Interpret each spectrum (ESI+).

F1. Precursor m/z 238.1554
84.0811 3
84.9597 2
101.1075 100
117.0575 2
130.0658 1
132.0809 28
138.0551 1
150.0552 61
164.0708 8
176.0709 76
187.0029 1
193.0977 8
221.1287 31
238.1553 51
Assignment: C12H20N3O2+; most likely C12H19N3O2 as [M+H]+. No structure assigned. Class: Benzene and substituted derivatives. Elutes at 0.6 min.
Peak formulas, by exact mass: 238.1553 = C12H20N3O2+ (precursor); 221.1287 = C12H17N2O2+ (loss of NH3); 193.0977 = C10H13N2O2+ (loss of C2H7N); 164.0708 = C9H10NO2+ (loss of C3H10N2); 150.0552 = C8H8NO2+ (loss of C4H12N2); 132.0809 = C9H10N+ (loss of C3H10N2O2); 101.1075 = C5H13N2+ (loss of C7H7NO2)

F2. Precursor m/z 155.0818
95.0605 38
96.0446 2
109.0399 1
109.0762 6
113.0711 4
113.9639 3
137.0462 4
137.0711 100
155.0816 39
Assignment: C7H11N2O2+; most likely C7H10N2O2 as [M+H]+. No structure assigned. Elutes at 0.6 min.
Peak formulas, by exact mass: 155.0816 = C7H11N2O2+ (precursor); 137.0711 = C7H9N2O+ (loss of H2O); 109.0762 = C6H9N2+ (loss of CH2O2); 95.0605 = C5H7N2+ (loss of C2H4O2)

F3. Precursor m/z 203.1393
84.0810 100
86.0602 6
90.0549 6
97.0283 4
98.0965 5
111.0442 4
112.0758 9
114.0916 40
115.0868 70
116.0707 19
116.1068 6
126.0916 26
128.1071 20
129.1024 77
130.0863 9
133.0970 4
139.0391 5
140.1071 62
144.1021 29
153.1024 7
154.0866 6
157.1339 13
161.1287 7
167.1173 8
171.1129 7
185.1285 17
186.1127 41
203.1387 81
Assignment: C9H19N2O3+; most likely C9H18N2O3 as [M+H]+. No structure assigned. Elutes at 0.6 min.
Peak formulas, by exact mass: 203.1387 = C9H19N2O3+ (precursor); 186.1127 = C9H16NO3+ (loss of NH3); 185.1285 = C9H17N2O2+ (loss of H2O); 171.1129 = C8H15N2O2+ (loss of CH4O); 167.1173 = C9H15N2O+ (loss of 2 H2O); 161.1287 = C7H17N2O2+ (loss of C2H2O); 157.1339 = C8H17N2O+ (loss of CH2O2); 154.0866 = C8H12NO2+ (loss of CH7NO); 153.1024 = C8H13N2O+ (loss of CH6O2); 144.1021 = C7H14NO2+ (loss of C2H5NO); 140.1071 = C8H14NO+ (loss of CH5NO2); 130.0863 = C6H12NO2+ (loss of C3H7NO); 129.1024 = C6H13N2O+ (loss of C3H6O2); 128.1071 = C7H14NO+ (loss of C2H5NO2); 126.0916 = C7H12NO+ (loss of C2H7NO2); 116.1068 = C6H14NO+ (loss of C3H5NO2); 116.0707 = C5H10NO2+ (loss of C4H9NO); 115.0868 = C5H11N2O+ (loss of C4H8O2); 114.0916 = C6H12NO+ (loss of C3H7NO2); 112.0758 = C6H10NO+ (loss of C3H9NO2); 98.0965 = C6H12N+ (loss of C3H7NO3); 90.0549 = C3H8NO2+ (loss of C6H11NO); 86.0602 = C4H8NO+ (loss of C5H11NO2); 84.0810 = C5H10N+ (loss of C4H9NO3)
Structure candidates for C9H18N2O3 [M+H]+, most likely first: 2-(6-aminohexanoylamino)propanoic acid, CC(NC(=O)CCCCCN)C(=O)O: 0.42; other: 0.58

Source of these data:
Organism or sample type: Mus musculus
Instrument: Q Exactive
Sample metadata: extract: 50% methanol in water; method: LC-MS/MS positive mode, Q Exactive, C18; material: feces
Data set: Sex differences in HCC mouse fecal
Keywords: bile acids, cholestasis, sex differences, fecal
MassIVE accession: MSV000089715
